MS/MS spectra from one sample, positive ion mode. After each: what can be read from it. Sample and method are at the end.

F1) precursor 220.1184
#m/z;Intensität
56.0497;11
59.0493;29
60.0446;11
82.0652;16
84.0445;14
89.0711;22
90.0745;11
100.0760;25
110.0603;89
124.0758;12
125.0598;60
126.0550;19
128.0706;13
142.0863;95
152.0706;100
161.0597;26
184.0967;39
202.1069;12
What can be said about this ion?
Likely formula C9H17NO5 ([M+H]+, ion C9H18NO5+). Likely class: Organooxygen compounds. Confidence 0.99. Observed at 139 s.
Ranked candidates for C9H17NO5 [M+H]+: 0.25 N-(2,4-dihydroxy-5-methoxy-6-methyloxan-3-yl)acetamide, COC1C(C)OC(O)C(NC(C)=O)C1O | 0.08 COC1C(O)OC(C)C(NC(C)=O)C1O | 0.67 not listed
Peak formulas, by exact mass: 56.0497 = C3H6N+ | 59.0493 = C3H7O+ | 60.0446 = C2H6NO+ | 82.0652 = C5H8N+ | 84.0445 = C4H6NO+ | 100.0760 = C5H10NO+ | 110.0603 = C6H8NO+ | 124.0758 = C7H10NO+ loss of C2H8O4 | 125.0598 = C7H9O2+ loss of C2H9NO3 | 126.0550 = C6H8NO2+ loss of C3H10O3 | 128.0706 = C6H10NO2+ loss of C3H8O3 | 142.0863 = C7H12NO2+ loss of C2H6O3 | 152.0706 = C8H10NO2+ loss of CH8O3 | 184.0967 = C9H14NO3+ loss of 2 H2O | 202.1069 = C9H16NO4+ loss of H2O

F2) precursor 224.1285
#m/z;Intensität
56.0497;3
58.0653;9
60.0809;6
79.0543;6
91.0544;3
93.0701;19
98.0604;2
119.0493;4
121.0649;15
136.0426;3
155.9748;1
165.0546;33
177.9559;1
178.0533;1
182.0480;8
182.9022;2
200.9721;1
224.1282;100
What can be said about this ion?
The ion is C12H18NO3+. Confidence 1.00. Observed at 114 s.
Ranked candidates for C12H18NO3 [M]+: 0.10 tyrosine betaine, C[N+](C)(C)C(Cc1ccc(O)cc1)C(=O)O | 0.05 C[N+](C)(C)CC(OC(=O)O)c1ccccc1 (in silico) | 0.85 not listed
Peak formulas, by exact mass: 56.0497 = C3H6N+ | 58.0653 = C3H8N+ | 60.0809 = C3H10N+ | 79.0543 = C6H7+ | 91.0544 = C7H7+ | 93.0701 = C7H9+ | 98.0604 = C5H8NO+ | 119.0493 = C8H7O+ | 121.0649 = C8H9O+ | 165.0546 = C9H9O3+ loss of C3H9N | 224.1282 = precursor

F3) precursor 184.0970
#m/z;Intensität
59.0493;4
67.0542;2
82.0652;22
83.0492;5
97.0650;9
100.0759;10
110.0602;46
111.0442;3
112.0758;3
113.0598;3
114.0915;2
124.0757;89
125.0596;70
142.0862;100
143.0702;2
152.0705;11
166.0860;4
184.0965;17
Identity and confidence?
The ion is C9H14NO3+. Possibly formed in the source. Confidence 0.99. Observed at 137 s.
Peak formulas, by exact mass: 82.0652 = C5H8N+ | 83.0492 = C5H7O+ | 97.0650 = C6H9O+ loss of C3H5NO2 | 100.0759 = C5H10NO+ loss of C4H4O2 | 110.0602 = C6H8NO+ loss of C3H6O2 | 124.0757 = C7H10NO+ loss of C2H4O2 | 125.0596 = C7H9O2+ loss of C2H5NO | 142.0862 = C7H12NO2+ loss of C2H2O | 152.0705 = C8H10NO2+ loss of CH4O | 166.0860 = C9H12NO2+ loss of H2O | 184.0965 = precursor

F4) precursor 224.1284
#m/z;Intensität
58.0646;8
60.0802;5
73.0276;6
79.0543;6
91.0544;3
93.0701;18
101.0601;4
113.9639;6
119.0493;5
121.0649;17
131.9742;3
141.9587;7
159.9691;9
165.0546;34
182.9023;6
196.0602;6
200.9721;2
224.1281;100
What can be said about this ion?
The ion is C12H18NO3+. Confidence 1.00. Observed at 136 s.
Peak formulas, by exact mass: 58.0646 = C3H8N+ | 60.0802 = C3H10N+ | 73.0276 = C3H5O2+ | 79.0543 = C6H7+ | 91.0544 = C7H7+ | 93.0701 = C7H9+ | 101.0601 = C5H9O2+ | 119.0493 = C8H7O+ | 121.0649 = C8H9O+ | 165.0546 = C9H9O3+ loss of C3H9N | 224.1281 = precursor

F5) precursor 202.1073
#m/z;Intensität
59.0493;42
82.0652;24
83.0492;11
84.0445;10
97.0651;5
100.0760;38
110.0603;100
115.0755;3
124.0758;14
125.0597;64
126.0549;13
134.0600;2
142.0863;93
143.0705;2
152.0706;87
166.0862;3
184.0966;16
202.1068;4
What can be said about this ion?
The ion is C9H16NO4+. Confidence 0.93. Observed at 139 s.
Peak formulas, by exact mass: 59.0493 = C3H7O+ | 82.0652 = C5H8N+ | 83.0492 = C5H7O+ | 84.0445 = C4H6NO+ | 97.0651 = C6H9O+ | 100.0760 = C5H10NO+ | 110.0603 = C6H8NO+ loss of C3H8O3 | 124.0758 = C7H10NO+ loss of C2H6O3 | 125.0597 = C7H9O2+ loss of C2H7NO2 | 126.0549 = C6H8NO2+ loss of C3H8O2 | 142.0863 = C7H12NO2+ loss of C2H4O2 | 152.0706 = C8H10NO2+ loss of CH6O2 | 184.0966 = C9H14NO3+ loss of H2O | 202.1068 = precursor

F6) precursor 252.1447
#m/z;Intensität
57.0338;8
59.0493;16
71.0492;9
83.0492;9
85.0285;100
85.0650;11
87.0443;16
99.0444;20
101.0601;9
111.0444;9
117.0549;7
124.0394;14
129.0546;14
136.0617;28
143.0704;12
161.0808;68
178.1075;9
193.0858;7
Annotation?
Likely formula C10H18O6 ([M+NH4]+, ion C10H22NO6+). Confidence 0.91. Observed at 119 s.
Peak formulas, by exact mass: 57.0338 = C3H5O+ | 59.0493 = C3H7O+ | 71.0492 = C4H7O+ | 83.0492 = C5H7O+ | 85.0285 = C4H5O2+ | 85.0650 = C5H9O+ | 87.0443 = C4H7O2+ | 99.0444 = C5H7O2+ | 101.0601 = C5H9O2+ | 111.0444 = C6H7O2+ | 117.0549 = C5H9O3+ | 129.0546 = C6H9O3+ | 143.0704 = C7H11O3+ | 161.0808 = C7H13O4+ loss of C3H9NO2 | 178.1075 = C7H16NO4+ loss of C3H6O2

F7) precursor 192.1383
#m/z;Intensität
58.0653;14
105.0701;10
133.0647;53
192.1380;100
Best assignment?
The ion is C12H18NO+. Confidence 0.91. Observed at 141 s.
Ranked candidates for C12H18NO [M]+: 0.30 (4-acetylphenyl)methyl-trimethylazanium, CC(=O)c1ccc(C[N+](C)(C)C)cc1 | 0.70 not listed
Peak formulas, by exact mass: 58.0653 = C3H8N+ | 105.0701 = C8H9+ loss of C4H9NO | 133.0647 = C9H9O+ loss of C3H9N | 192.1380 = precursor

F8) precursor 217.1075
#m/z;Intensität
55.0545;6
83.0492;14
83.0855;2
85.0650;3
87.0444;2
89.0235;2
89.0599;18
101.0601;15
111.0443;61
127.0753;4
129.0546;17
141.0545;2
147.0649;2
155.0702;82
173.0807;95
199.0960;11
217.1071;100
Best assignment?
The ion is C10H17O5+. Confidence 0.95. Observed at 111 s.
Peak formulas, by exact mass: 55.0545 = C4H7+ | 83.0492 = C5H7O+ | 89.0599 = C4H9O2+ | 101.0601 = C5H9O2+ | 111.0443 = C6H7O2+ | 129.0546 = C6H9O3+ loss of C4H8O2 | 155.0702 = C8H11O3+ loss of C2H6O2 | 173.0807 = C8H13O4+ loss of C2H4O | 199.0960 = C10H15O4+ loss of H2O | 217.1071 = precursor

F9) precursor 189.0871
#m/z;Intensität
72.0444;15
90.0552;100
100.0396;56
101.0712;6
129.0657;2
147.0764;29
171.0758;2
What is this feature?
Likely formula C7H12N2O4 ([M+H]+, ion C7H13N2O4+). Likely class: Carboxylic acids and derivatives. Confidence 1.00. Observed at 115 s.
Ranked candidates for C7H12N2O4 [M+H]+: 0.48 2-[(2-acetamidoacetyl)amino]propanoic acid, CC(=O)NCC(=O)NC(C)C(=O)O | 0.52 not listed
Peak formulas, by exact mass: 72.0444 = C3H6NO+ | 90.0552 = C3H8NO2+ loss of C4H5NO2 | 100.0396 = C4H6NO2+ loss of C3H7NO2 | 101.0712 = C4H9N2O+ loss of C3H4O3 | 147.0764 = C5H11N2O3+ loss of C2H2O

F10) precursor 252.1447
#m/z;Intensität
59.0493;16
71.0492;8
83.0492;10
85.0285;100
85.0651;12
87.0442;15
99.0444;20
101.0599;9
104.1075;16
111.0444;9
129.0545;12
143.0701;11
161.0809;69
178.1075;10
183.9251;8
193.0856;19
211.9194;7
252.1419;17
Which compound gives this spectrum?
Likely formula C10H18O6 ([M+NH4]+, ion C10H22NO6+). Confidence 0.90. Observed at 106 s.
Peak formulas, by exact mass: 59.0493 = C3H7O+ | 71.0492 = C4H7O+ | 83.0492 = C5H7O+ | 85.0285 = C4H5O2+ | 85.0651 = C5H9O+ | 87.0442 = C4H7O2+ | 99.0444 = C5H7O2+ | 101.0599 = C5H9O2+ | 111.0444 = C6H7O2+ | 129.0545 = C6H9O3+ | 143.0701 = C7H11O3+ | 161.0809 = C7H13O4+ loss of C3H9NO2 | 178.1075 = C7H16NO4+ loss of C3H6O2 | 252.1419 = precursor

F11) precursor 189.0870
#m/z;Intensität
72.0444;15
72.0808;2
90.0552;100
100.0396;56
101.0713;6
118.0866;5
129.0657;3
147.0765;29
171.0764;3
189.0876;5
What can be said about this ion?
Likely formula C7H12N2O4 ([M+H]+, ion C7H13N2O4+). Likely class: Carboxylic acids and derivatives. Confidence 1.00. Observed at 108 s.
Ranked candidates for C7H12N2O4 [M+H]+: 0.48 2-[(2-acetamidoacetyl)amino]propanoic acid, CC(=O)NCC(=O)NC(C)C(=O)O | 0.52 not listed
Peak formulas, by exact mass: 72.0444 = C3H6NO+ | 90.0552 = C3H8NO2+ loss of C4H5NO2 | 100.0396 = C4H6NO2+ loss of C3H7NO2 | 101.0713 = C4H9N2O+ loss of C3H4O3 | 118.0866 = C5H12NO2+ loss of C2HNO2 | 147.0765 = C5H11N2O3+ loss of C2H2O | 189.0876 = precursor

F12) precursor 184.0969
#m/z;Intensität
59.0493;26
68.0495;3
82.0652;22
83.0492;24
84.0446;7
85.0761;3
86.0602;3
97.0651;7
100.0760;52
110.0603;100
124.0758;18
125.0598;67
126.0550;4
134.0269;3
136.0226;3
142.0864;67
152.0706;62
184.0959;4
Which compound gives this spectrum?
The ion is C9H14NO3+. Possibly formed in the source. Confidence 0.99. Observed at 122 s.
Peak formulas, by exact mass: 59.0493 = C3H7O+ | 82.0652 = C5H8N+ | 83.0492 = C5H7O+ | 84.0446 = C4H6NO+ | 97.0651 = C6H9O+ loss of C3H5NO2 | 100.0760 = C5H10NO+ loss of C4H4O2 | 110.0603 = C6H8NO+ loss of C3H6O2 | 124.0758 = C7H10NO+ loss of C2H4O2 | 125.0598 = C7H9O2+ loss of C2H5NO | 126.0550 = C6H8NO2+ loss of C3H6O | 142.0864 = C7H12NO2+ loss of C2H2O | 152.0706 = C8H10NO2+ loss of CH4O | 184.0959 = precursor

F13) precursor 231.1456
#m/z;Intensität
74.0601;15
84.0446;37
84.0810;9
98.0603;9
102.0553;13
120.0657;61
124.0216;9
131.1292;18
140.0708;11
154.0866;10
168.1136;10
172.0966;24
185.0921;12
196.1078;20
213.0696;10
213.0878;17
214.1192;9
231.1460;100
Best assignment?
Best ion formula, uncertain: C9H19N4O3+. Confidence 0.82. Observed at 128 s.
Peak formulas, by exact mass: 74.0601 = C3H8NO+ | 84.0446 = C4H6NO+ | 84.0810 = C5H10N+ | 98.0603 = C5H8NO+ | 102.0553 = C4H8NO2+ | 120.0657 = C4H10NO3+ | 131.1292 = C5H15N4+ | 140.0708 = C7H10NO2+ loss of C2H9N3O | 154.0866 = C8H12NO2+ loss of CH7N3O | 168.1136 = C8H14N3O+ loss of CH5NO2 | 172.0966 = C8H14NO3+ loss of CH5N3 | 185.0921 = C8H13N2O3+ loss of CH6N2 | 196.1078 = C9H14N3O2+ loss of H2O + NH3 | 214.1192 = C9H16N3O3+ loss of NH3 | 231.1460 = precursor

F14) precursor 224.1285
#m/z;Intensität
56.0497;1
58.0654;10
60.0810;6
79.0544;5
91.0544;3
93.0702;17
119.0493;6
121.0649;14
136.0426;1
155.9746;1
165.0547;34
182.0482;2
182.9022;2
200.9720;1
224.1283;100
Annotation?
The ion is C12H18NO3+. Confidence 1.00. Observed at 126 s.
Peak formulas, by exact mass: 58.0654 = C3H8N+ | 60.0810 = C3H10N+ | 79.0544 = C6H7+ | 91.0544 = C7H7+ | 93.0702 = C7H9+ | 119.0493 = C8H7O+ | 121.0649 = C8H9O+ | 165.0547 = C9H9O3+ loss of C3H9N | 224.1283 = precursor

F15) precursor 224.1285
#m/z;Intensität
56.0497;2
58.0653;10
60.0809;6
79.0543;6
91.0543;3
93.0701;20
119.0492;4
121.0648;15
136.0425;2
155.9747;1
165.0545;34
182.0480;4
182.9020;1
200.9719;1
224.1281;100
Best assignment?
The ion is C12H18NO3+. Confidence 1.00. Observed at 120 s.
Peak formulas, by exact mass: 56.0497 = C3H6N+ | 58.0653 = C3H8N+ | 60.0809 = C3H10N+ | 79.0543 = C6H7+ | 91.0543 = C7H7+ | 93.0701 = C7H9+ | 119.0492 = C8H7O+ | 121.0648 = C8H9O+ | 165.0545 = C9H9O3+ loss of C3H9N | 224.1281 = precursor

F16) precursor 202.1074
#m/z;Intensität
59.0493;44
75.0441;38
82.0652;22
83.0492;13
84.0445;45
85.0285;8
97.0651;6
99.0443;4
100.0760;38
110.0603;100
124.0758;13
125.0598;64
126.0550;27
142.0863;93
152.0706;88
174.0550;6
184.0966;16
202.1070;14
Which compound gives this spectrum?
The ion is C9H16NO4+. Confidence 0.93. Observed at 127 s.
Peak formulas, by exact mass: 59.0493 = C3H7O+ | 75.0441 = C3H7O2+ | 82.0652 = C5H8N+ | 83.0492 = C5H7O+ | 84.0445 = C4H6NO+ | 85.0285 = C4H5O2+ | 97.0651 = C6H9O+ | 100.0760 = C5H10NO+ | 110.0603 = C6H8NO+ loss of C3H8O3 | 124.0758 = C7H10NO+ loss of C2H6O3 | 125.0598 = C7H9O2+ loss of C2H7NO2 | 126.0550 = C6H8NO2+ loss of C3H8O2 | 142.0863 = C7H12NO2+ loss of C2H4O2 | 152.0706 = C8H10NO2+ loss of CH6O2 | 184.0966 = C9H14NO3+ loss of H2O | 202.1070 = precursor

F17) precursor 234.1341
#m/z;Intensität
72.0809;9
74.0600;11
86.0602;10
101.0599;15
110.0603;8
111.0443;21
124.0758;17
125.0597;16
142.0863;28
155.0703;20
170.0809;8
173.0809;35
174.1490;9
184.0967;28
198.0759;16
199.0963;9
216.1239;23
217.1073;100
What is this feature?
The ion is C10H20NO5+. Confidence 1.00. Observed at 140 s.
Peak formulas, by exact mass: 72.0809 = C4H10N+ | 74.0600 = C3H8NO+ | 86.0602 = C4H8NO+ | 101.0599 = C5H9O2+ | 110.0603 = C6H8NO+ | 111.0443 = C6H7O2+ | 124.0758 = C7H10NO+ | 125.0597 = C7H9O2+ | 142.0863 = C7H12NO2+ loss of C3H8O3 | 155.0703 = C8H11O3+ loss of C2H9NO2 | 170.0809 = C8H12NO3+ loss of C2H8O2 | 173.0809 = C8H13O4+ loss of C2H7NO | 184.0967 = C9H14NO3+ loss of CH6O2 | 199.0963 = C10H15O4+ loss of H2O + NH3 | 216.1239 = C10H18NO4+ loss of H2O | 217.1073 = C10H17O5+ loss of NH3

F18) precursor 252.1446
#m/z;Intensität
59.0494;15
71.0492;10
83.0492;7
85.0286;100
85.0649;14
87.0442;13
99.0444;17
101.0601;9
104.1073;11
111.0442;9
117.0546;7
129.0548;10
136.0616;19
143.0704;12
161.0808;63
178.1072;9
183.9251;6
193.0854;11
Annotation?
Likely formula C10H18O6 ([M+NH4]+, ion C10H22NO6+). Confidence 0.91. Observed at 112 s.
Peak formulas, by exact mass: 59.0494 = C3H7O+ | 71.0492 = C4H7O+ | 83.0492 = C5H7O+ | 85.0286 = C4H5O2+ | 85.0649 = C5H9O+ | 87.0442 = C4H7O2+ | 99.0444 = C5H7O2+ | 101.0601 = C5H9O2+ | 111.0442 = C6H7O2+ | 117.0546 = C5H9O3+ | 129.0548 = C6H9O3+ | 143.0704 = C7H11O3+ | 161.0808 = C7H13O4+ loss of C3H9NO2 | 178.1072 = C7H16NO4+ loss of C3H6O2

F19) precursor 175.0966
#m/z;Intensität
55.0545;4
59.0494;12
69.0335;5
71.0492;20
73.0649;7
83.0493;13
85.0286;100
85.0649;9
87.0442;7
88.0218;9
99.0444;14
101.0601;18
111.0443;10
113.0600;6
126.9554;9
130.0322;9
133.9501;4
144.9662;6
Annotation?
The ion is C8H15O4+. Confidence 1.00. Observed at 115 s.
Peak formulas, by exact mass: 55.0545 = C4H7+ | 59.0494 = C3H7O+ | 69.0335 = C4H5O+ | 71.0492 = C4H7O+ | 73.0649 = C4H9O+ | 83.0493 = C5H7O+ loss of C3H8O3 | 85.0286 = C4H5O2+ loss of C4H10O2 | 85.0649 = C5H9O+ loss of C3H6O3 | 87.0442 = C4H7O2+ loss of C4H8O2 | 99.0444 = C5H7O2+ loss of C3H8O2 | 101.0601 = C5H9O2+ loss of C3H6O2 | 111.0443 = C6H7O2+ loss of C2H8O2 | 113.0600 = C6H9O2+ loss of C2H6O2

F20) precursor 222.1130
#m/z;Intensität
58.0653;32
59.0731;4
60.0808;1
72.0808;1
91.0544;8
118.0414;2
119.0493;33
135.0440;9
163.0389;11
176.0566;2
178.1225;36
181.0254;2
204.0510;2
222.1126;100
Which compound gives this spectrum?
The ion is C12H16NO3+. Confidence 1.00. Observed at 120 s.
Ranked candidates for C12H16NO3 [M]+: 0.09 C[N+](C)(C)CC(=O)c1ccc(C(=O)O)cc1 (in silico) | 0.07 C[N+](C)(C)C(C(=O)O)C(=O)c1ccccc1 (in silico) | 0.84 not listed
Peak formulas, by exact mass: 58.0653 = C3H8N+ | 91.0544 = C7H7+ | 119.0493 = C8H7O+ | 135.0440 = C8H7O2+ loss of C4H9NO | 163.0389 = C9H7O3+ loss of C3H9N | 178.1225 = C11H16NO+ loss of CO2 | 222.1126 = precursor

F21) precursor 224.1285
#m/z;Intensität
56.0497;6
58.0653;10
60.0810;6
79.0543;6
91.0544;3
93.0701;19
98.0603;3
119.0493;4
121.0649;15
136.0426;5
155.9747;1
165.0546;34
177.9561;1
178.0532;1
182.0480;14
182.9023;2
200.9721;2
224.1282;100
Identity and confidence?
The ion is C12H18NO3+. Confidence 1.00. Observed at 108 s.
Ranked candidates for C12H18NO3 [M]+: 0.10 tyrosine betaine, C[N+](C)(C)C(Cc1ccc(O)cc1)C(=O)O | 0.05 C[N+](C)(C)CC(OC(=O)O)c1ccccc1 (in silico) | 0.85 not listed
Peak formulas, by exact mass: 56.0497 = C3H6N+ | 58.0653 = C3H8N+ | 60.0810 = C3H10N+ | 79.0543 = C6H7+ | 91.0544 = C7H7+ | 93.0701 = C7H9+ | 98.0603 = C5H8NO+ | 119.0493 = C8H7O+ | 121.0649 = C8H9O+ | 165.0546 = C9H9O3+ loss of C3H9N | 224.1282 = precursor

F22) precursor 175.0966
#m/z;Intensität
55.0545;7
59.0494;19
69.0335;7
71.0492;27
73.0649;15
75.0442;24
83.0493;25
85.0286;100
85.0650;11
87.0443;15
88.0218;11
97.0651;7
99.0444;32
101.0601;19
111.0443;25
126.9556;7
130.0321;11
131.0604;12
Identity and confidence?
The ion is C8H15O4+. Confidence 1.00. Observed at 128 s.
Peak formulas, by exact mass: 55.0545 = C4H7+ | 59.0494 = C3H7O+ | 69.0335 = C4H5O+ | 71.0492 = C4H7O+ | 73.0649 = C4H9O+ | 75.0442 = C3H7O2+ | 83.0493 = C5H7O+ loss of C3H8O3 | 85.0286 = C4H5O2+ loss of C4H10O2 | 85.0650 = C5H9O+ loss of C3H6O3 | 87.0443 = C4H7O2+ loss of C4H8O2 | 97.0651 = C6H9O+ loss of C2H6O3 | 99.0444 = C5H7O2+ loss of C3H8O2 | 101.0601 = C5H9O2+ loss of C3H6O2 | 111.0443 = C6H7O2+ loss of C2H8O2

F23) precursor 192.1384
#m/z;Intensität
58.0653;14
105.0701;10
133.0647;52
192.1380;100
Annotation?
The ion is C12H18NO+. Confidence 0.91. Observed at 135 s.
Ranked candidates for C12H18NO [M]+: 0.30 (4-acetylphenyl)methyl-trimethylazanium, CC(=O)c1ccc(C[N+](C)(C)C)cc1 | 0.70 not listed
Peak formulas, by exact mass: 58.0653 = C3H8N+ | 105.0701 = C8H9+ loss of C4H9NO | 133.0647 = C9H9O+ loss of C3H9N | 192.1380 = precursor

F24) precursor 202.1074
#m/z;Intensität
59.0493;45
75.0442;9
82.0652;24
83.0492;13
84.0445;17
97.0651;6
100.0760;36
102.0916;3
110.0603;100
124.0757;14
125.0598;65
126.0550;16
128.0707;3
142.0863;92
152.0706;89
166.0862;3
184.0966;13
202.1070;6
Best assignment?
The ion is C9H16NO4+. Confidence 0.93. Observed at 120 s.
Peak formulas, by exact mass: 59.0493 = C3H7O+ | 75.0442 = C3H7O2+ | 82.0652 = C5H8N+ | 83.0492 = C5H7O+ | 84.0445 = C4H6NO+ | 97.0651 = C6H9O+ | 100.0760 = C5H10NO+ | 110.0603 = C6H8NO+ loss of C3H8O3 | 124.0757 = C7H10NO+ loss of C2H6O3 | 125.0598 = C7H9O2+ loss of C2H7NO2 | 126.0550 = C6H8NO2+ loss of C3H8O2 | 142.0863 = C7H12NO2+ loss of C2H4O2 | 152.0706 = C8H10NO2+ loss of CH6O2 | 184.0966 = C9H14NO3+ loss of H2O | 202.1070 = precursor

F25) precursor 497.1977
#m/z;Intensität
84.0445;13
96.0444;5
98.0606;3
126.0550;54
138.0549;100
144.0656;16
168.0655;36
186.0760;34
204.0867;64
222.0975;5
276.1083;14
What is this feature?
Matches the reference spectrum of (NAG)(NAM)-None. Formula C19H32N2O13, ion [M+H]+, structure CC(=O)NC1C(OC2C(CO)OC(O)C(NC(C)=O)C2OC(C)C(=O)O)OC(CO)C(O)C1O. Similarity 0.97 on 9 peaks. Observed at 123 s.
Peak formulas, by exact mass: 84.0445 = C4H6NO+ | 98.0606 = C5H8NO+ | 126.0550 = C6H8NO2+ | 138.0549 = C7H8NO2+ | 144.0656 = C6H10NO3+ | 168.0655 = C8H10NO3+ | 186.0760 = C8H12NO4+ | 204.0867 = C8H14NO5+ HexNAc oxonium | 276.1083 = C11H18NO7+ (piece *C1C(CO)OC(O)C(NC(C)=O)C1OC(C)C(=O)O)

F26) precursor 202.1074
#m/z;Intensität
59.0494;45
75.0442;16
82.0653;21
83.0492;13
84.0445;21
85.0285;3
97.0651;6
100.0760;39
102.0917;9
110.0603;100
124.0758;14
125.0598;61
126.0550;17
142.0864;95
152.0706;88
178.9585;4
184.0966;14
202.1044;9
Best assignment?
The ion is C9H16NO4+. Confidence 0.93. Observed at 115 s.
Peak formulas, by exact mass: 59.0494 = C3H7O+ | 75.0442 = C3H7O2+ | 82.0653 = C5H8N+ | 83.0492 = C5H7O+ | 84.0445 = C4H6NO+ | 97.0651 = C6H9O+ | 100.0760 = C5H10NO+ | 102.0917 = C5H12NO+ | 110.0603 = C6H8NO+ loss of C3H8O3 | 124.0758 = C7H10NO+ loss of C2H6O3 | 125.0598 = C7H9O2+ loss of C2H7NO2 | 126.0550 = C6H8NO2+ loss of C3H8O2 | 142.0864 = C7H12NO2+ loss of C2H4O2 | 152.0706 = C8H10NO2+ loss of CH6O2 | 184.0966 = C9H14NO3+ loss of H2O

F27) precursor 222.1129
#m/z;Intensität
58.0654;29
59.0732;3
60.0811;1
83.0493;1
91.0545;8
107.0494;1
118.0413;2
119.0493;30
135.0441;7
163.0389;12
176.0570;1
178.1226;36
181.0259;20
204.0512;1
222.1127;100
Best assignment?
The ion is C12H16NO3+. Confidence 1.00. Observed at 113 s.
Ranked candidates for C12H16NO3 [M]+: 0.09 C[N+](C)(C)CC(=O)c1ccc(C(=O)O)cc1 (in silico) | 0.07 C[N+](C)(C)C(C(=O)O)C(=O)c1ccccc1 (in silico) | 0.84 not listed
Peak formulas, by exact mass: 58.0654 = C3H8N+ | 91.0545 = C7H7+ | 119.0493 = C8H7O+ | 135.0441 = C8H7O2+ loss of C4H9NO | 163.0389 = C9H7O3+ loss of C3H9N | 178.1226 = C11H16NO+ loss of CO2 | 222.1127 = precursor

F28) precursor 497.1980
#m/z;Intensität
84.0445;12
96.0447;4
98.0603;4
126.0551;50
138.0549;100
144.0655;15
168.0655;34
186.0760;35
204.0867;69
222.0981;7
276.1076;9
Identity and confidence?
[M+H]+, C19H32N2O13, O(C(C)C(=O)O)C1C(NC(C)=O)C(O)OC(CO)C1OC1OC(CO)C(O)C(O)C1NC(C)=O, (NAG)(NAM)-None [level 2]. Class: Organooxygen compounds. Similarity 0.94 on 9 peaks. Observed at 135 s.
Peak formulas, by exact mass: 84.0445 = C4H6NO+ | 98.0603 = C5H8NO+ | 126.0551 = C6H8NO2+ | 138.0549 = C7H8NO2+ | 144.0655 = C6H10NO3+ | 168.0655 = C8H10NO3+ | 186.0760 = C8H12NO4+ | 204.0867 = C8H14NO5+ HexNAc oxonium | 276.1076 = C11H18NO7+ (piece *C1C(CO)OC(O)C(NC(C)=O)C1OC(C)C(=O)O)

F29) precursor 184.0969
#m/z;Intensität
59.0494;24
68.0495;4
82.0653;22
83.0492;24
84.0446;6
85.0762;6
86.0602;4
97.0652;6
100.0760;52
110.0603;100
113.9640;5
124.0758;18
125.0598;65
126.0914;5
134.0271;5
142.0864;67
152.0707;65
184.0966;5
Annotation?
The ion is C9H14NO3+. Confidence 0.99. Observed at 116 s.
Peak formulas, by exact mass: 59.0494 = C3H7O+ | 68.0495 = C4H6N+ | 82.0653 = C5H8N+ | 83.0492 = C5H7O+ | 84.0446 = C4H6NO+ | 86.0602 = C4H8NO+ loss of C5H6O2 | 97.0652 = C6H9O+ loss of C3H5NO2 | 100.0760 = C5H10NO+ loss of C4H4O2 | 110.0603 = C6H8NO+ loss of C3H6O2 | 124.0758 = C7H10NO+ loss of C2H4O2 | 125.0598 = C7H9O2+ loss of C2H5NO | 126.0914 = C7H12NO+ loss of C2H2O2 | 142.0864 = C7H12NO2+ loss of C2H2O | 152.0707 = C8H10NO2+ loss of CH4O | 184.0966 = precursor

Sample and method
Study organism: Cyanobacteria
Acquired on: Q Exactive
Study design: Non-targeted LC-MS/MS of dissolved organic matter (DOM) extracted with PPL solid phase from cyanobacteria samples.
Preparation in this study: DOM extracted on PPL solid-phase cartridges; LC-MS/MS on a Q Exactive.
Extract: PPL solid phase extraction
Material: dissolved organic matter PPL extract
Project: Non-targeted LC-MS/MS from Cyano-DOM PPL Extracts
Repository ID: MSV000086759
